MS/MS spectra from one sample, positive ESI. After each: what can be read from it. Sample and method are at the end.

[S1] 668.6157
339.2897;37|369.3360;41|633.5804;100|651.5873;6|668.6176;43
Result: Head-group and chain ions give diacylglycerol: DG 18:1_20:0, C41H78O5, [M+NH4]+. RT = 531 s.
Peak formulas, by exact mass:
- 668.6176 = C41H82NO5+ (precursor)
- 651.5873 = C41H79O5+ loss of NH3
- 633.5804 = C41H77O4+ loss of H2O + NH3
- 369.3360 = C23H45O3+
- 339.2897 = C21H39O3+

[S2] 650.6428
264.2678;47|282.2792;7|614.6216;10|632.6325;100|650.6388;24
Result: Fragments are those of a ceramide. Mass fits Cer 18:1;O2/24:0, C42H83NO3, as [M+H]+. RT = 534 s.
Peak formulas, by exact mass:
- 650.6388 = C42H84NO3+ (precursor)
- 632.6325 = C42H82NO2+ loss of H2O
- 614.6216 = C42H80NO+ loss of 2 H2O
- 282.2792 = C18H36NO+
- 264.2678 = C18H34N+

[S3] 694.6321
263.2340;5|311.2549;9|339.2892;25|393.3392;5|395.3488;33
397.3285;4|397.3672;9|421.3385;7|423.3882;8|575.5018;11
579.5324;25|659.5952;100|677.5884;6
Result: Level 3: DG 18:1_22:1 | C43H80O5 | [M+NH4]+. RT = 536 s.
Peak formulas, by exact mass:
- 659.5952 = C43H79O4+ loss of H2O + NH3
- 579.5324 = C37H71O4+
- 397.3672 = C25H49O3+
- 397.3285 = C24H45O4+
- 395.3488 = C25H47O3+
- 393.3392 = C25H45O3+
- 339.2892 = C21H39O3+

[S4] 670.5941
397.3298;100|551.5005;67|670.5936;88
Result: Ion C40H80NO6+, likely [M+NH4]+ of C40H76O6; structure open. Likely class: Glycerolipids. RT = 539 s.
Peak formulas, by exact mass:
- 670.5936 = C40H80NO6+ (precursor)
- 551.5005 = C35H67O4+
- 397.3298 = C24H45O4+

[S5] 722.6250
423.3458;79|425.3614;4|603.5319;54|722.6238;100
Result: Ion C44H84NO6+, likely [M+NH4]+ of C44H80O6; structure open. Likely class: Glycerolipids. RT = 539 s.
Peak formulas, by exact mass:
- 722.6238 = C44H84NO6+ (precursor)
- 603.5319 = C39H71O4+
- 425.3614 = C26H49O4+
- 423.3458 = C26H47O4+

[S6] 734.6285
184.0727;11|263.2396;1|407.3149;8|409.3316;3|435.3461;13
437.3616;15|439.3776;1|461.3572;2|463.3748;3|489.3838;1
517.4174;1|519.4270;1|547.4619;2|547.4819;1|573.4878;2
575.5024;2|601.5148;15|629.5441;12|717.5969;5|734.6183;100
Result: Level 3: TG 42:3 | C45H80O6 | [M+NH4]+. RT = 539 s.
Peak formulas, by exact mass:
- 717.5969 = C45H81O6+ loss of NH3
- 601.5148 = C39H69O4+
- 575.5024 = C37H67O4+
- 573.4878 = C37H65O4+
- 547.4619 = C34H61NO4+•
- 463.3748 = C29H51O4+
- 439.3776 = C27H51O4+
- 437.3616 = C27H49O4+
- 435.3461 = C27H47O4+
- 409.3316 = C25H45O4+
- 407.3149 = C25H43O4+

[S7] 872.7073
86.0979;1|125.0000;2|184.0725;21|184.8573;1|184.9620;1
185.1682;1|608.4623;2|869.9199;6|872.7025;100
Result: phosphatidylcholine; PC 42:1; C50H98NO8P; [M+H]+. RT = 540 s.
Peak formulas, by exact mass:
- 872.7025 = C50H99NO8P+ (precursor)
- 608.4623 = C32H67NO7P+
- 184.0725 = C5H15NO4P+
- 125.0000 = C2H6O4P+

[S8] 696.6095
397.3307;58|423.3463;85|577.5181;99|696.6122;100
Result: Ion C42H82NO6+, likely [M+NH4]+ of C42H78O6; structure open. RT = 541 s.
Peak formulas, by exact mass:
- 696.6122 = C42H82NO6+ (precursor)
- 577.5181 = C37H69O4+
- 423.3463 = C26H47O4+
- 397.3307 = C24H45O4+

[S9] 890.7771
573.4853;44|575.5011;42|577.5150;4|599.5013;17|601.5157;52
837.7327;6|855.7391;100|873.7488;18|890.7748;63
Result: Ion C55H104NO7+, likely [M+NH4]+ of C55H100O7; structure open. Likely class: Glycerolipids. RT = 547 s.
Peak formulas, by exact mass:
- 890.7748 = C55H104NO7+ (precursor)
- 873.7488 = C55H101O7+ loss of NH3
- 855.7391 = C55H99O6+ loss of H2O + NH3
- 837.7327 = C55H97O5+ loss of 2 H2O + NH3
- 601.5157 = C39H69O4+
- 577.5150 = C37H69O4+
- 575.5011 = C37H67O4+
- 573.4853 = C37H65O4+

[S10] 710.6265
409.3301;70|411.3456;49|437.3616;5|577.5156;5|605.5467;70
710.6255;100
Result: triacylglycerol; TG 40:1; C43H80O6; [M+NH4]+. RT = 554 s.
Peak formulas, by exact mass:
- 710.6255 = C43H84NO6+ (precursor)
- 605.5467 = C39H73O4+
- 577.5156 = C37H69O4+
- 437.3616 = C27H49O4+
- 411.3456 = C25H47O4+
- 409.3301 = C25H45O4+

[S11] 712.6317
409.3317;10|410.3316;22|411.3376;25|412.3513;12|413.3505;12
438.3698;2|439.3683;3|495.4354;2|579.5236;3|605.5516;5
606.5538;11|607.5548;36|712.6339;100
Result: No confident match or formula. RT = 555 s

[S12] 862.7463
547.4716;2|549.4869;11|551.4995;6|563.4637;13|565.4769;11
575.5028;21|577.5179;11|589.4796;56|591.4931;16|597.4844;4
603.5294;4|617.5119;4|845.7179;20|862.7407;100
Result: Unassigned. RT = 556 s

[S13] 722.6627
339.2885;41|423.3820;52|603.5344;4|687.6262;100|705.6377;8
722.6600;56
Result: DG 18:1_24:1, C45H84O5, [M+NH4]+; diacylglycerol by its class-specific fragments. RT = 557 s.
Peak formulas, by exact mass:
- 722.6600 = C45H88NO5+ (precursor)
- 705.6377 = C45H85O5+ loss of NH3
- 687.6262 = C45H83O4+ loss of H2O + NH3
- 423.3820 = C27H51O3+
- 339.2885 = C21H39O3+

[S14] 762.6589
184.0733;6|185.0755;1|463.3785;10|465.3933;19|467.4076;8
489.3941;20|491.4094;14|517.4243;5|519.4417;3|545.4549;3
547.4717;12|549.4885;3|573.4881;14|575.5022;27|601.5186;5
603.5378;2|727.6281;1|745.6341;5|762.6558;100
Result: triacylglycerol; TG 44:3; C47H84O6; [M+NH4]+. RT = 560 s.
Peak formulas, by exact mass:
- 762.6558 = C47H88NO6+ (precursor)
- 745.6341 = C47H85O6+ loss of NH3
- 727.6281 = C47H83O5+ loss of H2O + NH3
- 603.5378 = C39H71O4+
- 601.5186 = C39H69O4+
- 575.5022 = C37H67O4+
- 573.4881 = C37H65O4+
- 549.4885 = C35H65O4+
- 547.4717 = C35H63O4+
- 545.4549 = C35H61O4+
- 519.4417 = C33H59O4+
- 517.4243 = C33H57O4+
- 491.4094 = C31H55O4+
- 489.3941 = C31H53O4+
- 467.4076 = C29H55O4+
- 465.3933 = C29H53O4+
- 463.3785 = C29H51O4+

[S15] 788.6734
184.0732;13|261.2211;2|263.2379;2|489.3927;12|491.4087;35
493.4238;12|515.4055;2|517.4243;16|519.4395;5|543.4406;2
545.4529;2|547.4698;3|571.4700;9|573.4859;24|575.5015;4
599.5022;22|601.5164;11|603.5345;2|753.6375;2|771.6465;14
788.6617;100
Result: Level 3: TG 46:4 | C49H86O6 | [M+NH4]+. RT = 562 s.
Peak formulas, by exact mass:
- 771.6465 = C49H87O6+ loss of NH3
- 753.6375 = C49H85O5+ loss of H2O + NH3
- 603.5345 = C39H71O4+
- 601.5164 = C39H69O4+
- 599.5022 = C39H67O4+
- 575.5015 = C37H67O4+
- 573.4859 = C37H65O4+
- 571.4700 = C37H63O4+
- 547.4698 = C35H63O4+
- 545.4529 = C35H61O4+
- 543.4406 = C35H59O4+
- 519.4395 = C33H59O4+
- 517.4243 = C33H57O4+
- 515.4055 = C33H55O4+
- 493.4238 = C31H57O4+
- 491.4087 = C31H55O4+
- 489.3927 = C31H53O4+
- 263.2379 = C18H31O+
- 261.2211 = C18H29O+

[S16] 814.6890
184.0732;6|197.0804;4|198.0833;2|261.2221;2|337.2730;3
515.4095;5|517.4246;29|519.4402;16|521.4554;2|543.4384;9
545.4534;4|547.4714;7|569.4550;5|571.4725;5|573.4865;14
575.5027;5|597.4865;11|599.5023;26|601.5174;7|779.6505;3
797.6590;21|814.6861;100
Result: [M+NH4]+ of TG 48:5, C51H88O6 (rule-based lipid annotation). RT = 567 s.
Peak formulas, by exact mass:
- 814.6861 = C51H92NO6+ (precursor)
- 797.6590 = C51H89O6+ loss of NH3
- 779.6505 = C51H87O5+ loss of H2O + NH3
- 601.5174 = C39H69O4+
- 599.5023 = C39H67O4+
- 597.4865 = C39H65O4+
- 575.5027 = C37H67O4+
- 573.4865 = C37H65O4+
- 571.4725 = C37H63O4+
- 569.4550 = C37H61O4+
- 547.4714 = C35H63O4+
- 545.4534 = C35H61O4+
- 543.4384 = C35H59O4+
- 521.4554 = C33H61O4+
- 519.4402 = C33H59O4+
- 517.4246 = C33H57O4+
- 515.4095 = C33H55O4+
- 337.2730 = C21H37O3+
- 261.2221 = C18H29O+
- 197.0804 = C10H13O4+

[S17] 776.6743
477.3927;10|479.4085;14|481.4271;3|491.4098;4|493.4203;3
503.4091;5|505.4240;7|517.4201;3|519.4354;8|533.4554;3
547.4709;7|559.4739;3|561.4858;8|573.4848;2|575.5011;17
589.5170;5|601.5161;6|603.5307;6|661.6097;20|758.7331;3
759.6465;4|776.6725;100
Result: Lipid: TG 45:3 (C48H86O6, [M+NH4]+). RT = 570 s.
Peak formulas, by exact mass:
- 776.6725 = C48H90NO6+ (precursor)
- 759.6465 = C48H87O6+ loss of NH3
- 661.6097 = C43H81O4+
- 603.5307 = C39H71O4+
- 601.5161 = C39H69O4+
- 589.5170 = C38H69O4+
- 575.5011 = C37H67O4+
- 573.4848 = C37H65O4+
- 561.4858 = C36H65O4+
- 559.4739 = C36H63O4+
- 547.4709 = C35H63O4+
- 533.4554 = C34H61O4+
- 505.4240 = C32H57O4+
- 503.4091 = C32H55O4+
- 491.4098 = C31H55O4+
- 481.4271 = C30H57O4+
- 479.4085 = C30H55O4+
- 477.3927 = C30H53O4+

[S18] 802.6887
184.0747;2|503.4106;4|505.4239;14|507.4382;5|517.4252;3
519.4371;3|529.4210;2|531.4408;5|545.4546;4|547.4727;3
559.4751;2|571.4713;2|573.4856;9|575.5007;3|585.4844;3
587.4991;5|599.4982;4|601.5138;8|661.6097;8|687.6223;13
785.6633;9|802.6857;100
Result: [M+NH4]+ of TG 47:4, C50H88O6 (rule-based lipid annotation). RT = 572 s.
Peak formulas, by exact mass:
- 802.6857 = C50H92NO6+ (precursor)
- 785.6633 = C50H89O6+ loss of NH3
- 661.6097 = C43H81O4+
- 587.4991 = C38H67O4+
- 585.4844 = C38H65O4+
- 575.5007 = C37H67O4+
- 573.4856 = C37H65O4+
- 571.4713 = C37H63O4+
- 559.4751 = C36H63O4+
- 547.4727 = C35H63O4+
- 545.4546 = C35H61O4+
- 531.4408 = C34H59O4+
- 529.4210 = C34H57O4+
- 519.4371 = C33H59O4+
- 517.4252 = C33H57O4+
- 507.4382 = C32H59O4+
- 505.4239 = C32H57O4+
- 503.4106 = C32H55O4+

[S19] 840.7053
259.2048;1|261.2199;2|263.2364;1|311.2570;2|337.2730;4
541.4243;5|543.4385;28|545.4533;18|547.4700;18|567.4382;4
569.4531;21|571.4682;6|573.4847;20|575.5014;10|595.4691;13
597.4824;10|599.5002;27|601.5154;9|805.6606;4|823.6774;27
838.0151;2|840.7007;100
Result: Level 3: TG 50:6 | C53H90O6 | [M+NH4]+. RT = 572 s.
Peak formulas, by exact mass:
- 840.7007 = C53H94NO6+ (precursor)
- 823.6774 = C53H91O6+ loss of NH3
- 601.5154 = C39H69O4+
- 599.5002 = C39H67O4+
- 595.4691 = C39H63O4+
- 575.5014 = C37H67O4+
- 573.4847 = C37H65O4+
- 571.4682 = C37H63O4+
- 569.4531 = C37H61O4+
- 567.4382 = C37H59O4+
- 547.4700 = C35H63O4+
- 545.4533 = C35H61O4+
- 543.4385 = C35H59O4+
- 541.4243 = C35H57O4+
- 337.2730 = C21H37O3+
- 311.2570 = C19H35O3+
- 263.2364 = C18H31O+
- 261.2199 = C18H29O+
- 259.2048 = C18H27O+

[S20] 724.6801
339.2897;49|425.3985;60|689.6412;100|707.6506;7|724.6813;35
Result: DG 18:1_24:0, C45H86O5, [M+NH4]+; diacylglycerol by its class-specific fragments. RT = 574 s.
Peak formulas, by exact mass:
- 724.6813 = C45H90NO5+ (precursor)
- 707.6506 = C45H87O5+ loss of NH3
- 689.6412 = C45H85O4+ loss of H2O + NH3
- 425.3985 = C27H53O3+
- 339.2897 = C21H39O3+

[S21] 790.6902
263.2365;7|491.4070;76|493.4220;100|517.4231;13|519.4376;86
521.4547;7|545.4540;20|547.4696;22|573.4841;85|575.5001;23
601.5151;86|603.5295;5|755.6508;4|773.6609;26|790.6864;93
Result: Level 3: TG 46:3 | C49H88O6 | [M+NH4]+. RT = 575 s.
Peak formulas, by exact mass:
- 790.6864 = C49H92NO6+ (precursor)
- 773.6609 = C49H89O6+ loss of NH3
- 755.6508 = C49H87O5+ loss of H2O + NH3
- 601.5151 = C39H69O4+
- 575.5001 = C37H67O4+
- 573.4841 = C37H65O4+
- 547.4696 = C35H63O4+
- 545.4540 = C35H61O4+
- 521.4547 = C33H61O4+
- 519.4376 = C33H59O4+
- 517.4231 = C33H57O4+
- 493.4220 = C31H57O4+
- 491.4070 = C31H55O4+
- 263.2365 = C18H31O+

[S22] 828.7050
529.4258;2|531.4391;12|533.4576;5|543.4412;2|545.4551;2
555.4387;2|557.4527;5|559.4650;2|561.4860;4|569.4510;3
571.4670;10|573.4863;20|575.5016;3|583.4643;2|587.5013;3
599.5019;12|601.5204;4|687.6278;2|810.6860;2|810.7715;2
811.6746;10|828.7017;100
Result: Lipid: TG 49:5 (C52H90O6, [M+NH4]+). RT = 578 s.
Peak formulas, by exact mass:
- 828.7017 = C52H94NO6+ (precursor)
- 811.6746 = C52H91O6+ loss of NH3
- 687.6278 = C45H83O4+
- 601.5204 = C39H69O4+
- 599.5019 = C39H67O4+
- 587.5013 = C38H67O4+
- 575.5016 = C37H67O4+
- 573.4863 = C37H65O4+
- 561.4860 = C36H65O4+
- 557.4527 = C36H61O4+
- 555.4387 = C36H59O4+
- 545.4551 = C35H61O4+
- 543.4412 = C35H59O4+
- 533.4576 = C34H61O4+
- 531.4391 = C34H59O4+
- 529.4258 = C34H57O4+

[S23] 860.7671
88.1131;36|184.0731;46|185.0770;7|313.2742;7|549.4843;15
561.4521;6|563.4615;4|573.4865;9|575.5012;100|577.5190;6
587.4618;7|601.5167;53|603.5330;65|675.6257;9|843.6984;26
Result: Formula only (level 4): ion C54H102NO6+; adduct uncertain. RT = 578 s.
Peak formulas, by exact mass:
- 675.6257 = C44H83O4+
- 603.5330 = C39H71O4+
- 601.5167 = C39H69O4+
- 577.5190 = C37H69O4+
- 575.5012 = C37H67O4+
- 573.4865 = C37H65O4+
- 561.4521 = C35H61O5+
- 549.4843 = C35H65O4+
- 313.2742 = C19H37O3+
- 184.0731 = C9H12O4+•
- 88.1131 = C5H14N+

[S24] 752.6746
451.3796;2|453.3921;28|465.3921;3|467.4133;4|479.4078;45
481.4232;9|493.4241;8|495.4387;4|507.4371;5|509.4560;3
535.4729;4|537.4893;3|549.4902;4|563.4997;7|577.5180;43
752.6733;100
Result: Level 3: TG 43:1 | C46H86O6 | [M+NH4]+. RT = 580 s.
Peak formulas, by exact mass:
- 752.6733 = C46H90NO6+ (precursor)
- 577.5180 = C37H69O4+
- 563.4997 = C36H67O4+
- 549.4902 = C35H65O4+
- 537.4893 = C34H65O4+
- 535.4729 = C34H63O4+
- 509.4560 = C32H61O4+
- 507.4371 = C32H59O4+
- 495.4387 = C31H59O4+
- 493.4241 = C31H57O4+
- 481.4232 = C30H57O4+
- 479.4078 = C30H55O4+
- 465.3921 = C29H53O4+
- 453.3921 = C28H53O4+
- 451.3796 = C28H51O4+

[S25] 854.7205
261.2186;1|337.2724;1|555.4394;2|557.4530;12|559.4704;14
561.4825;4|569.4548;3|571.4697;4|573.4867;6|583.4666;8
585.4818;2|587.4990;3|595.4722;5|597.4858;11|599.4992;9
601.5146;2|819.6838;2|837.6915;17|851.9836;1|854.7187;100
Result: triacylglycerol; TG 51:6; C54H92O6; [M+NH4]+. RT = 580 s.
Peak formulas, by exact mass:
- 854.7187 = C54H96NO6+ (precursor)
- 837.6915 = C54H93O6+ loss of NH3
- 819.6838 = C54H91O5+ loss of H2O + NH3
- 601.5146 = C39H69O4+
- 599.4992 = C39H67O4+
- 597.4858 = C39H65O4+
- 595.4722 = C39H63O4+
- 587.4990 = C38H67O4+
- 573.4867 = C37H65O4+
- 571.4697 = C37H63O4+
- 569.4548 = C37H61O4+
- 559.4704 = C36H63O4+
- 557.4530 = C36H61O4+
- 555.4394 = C36H59O4+
- 337.2724 = C21H37O3+

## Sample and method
Species: Mus musculus
Enos background: +/+
Health: diabetic
Material: sciatic nerve
Genotype: db/db
Project: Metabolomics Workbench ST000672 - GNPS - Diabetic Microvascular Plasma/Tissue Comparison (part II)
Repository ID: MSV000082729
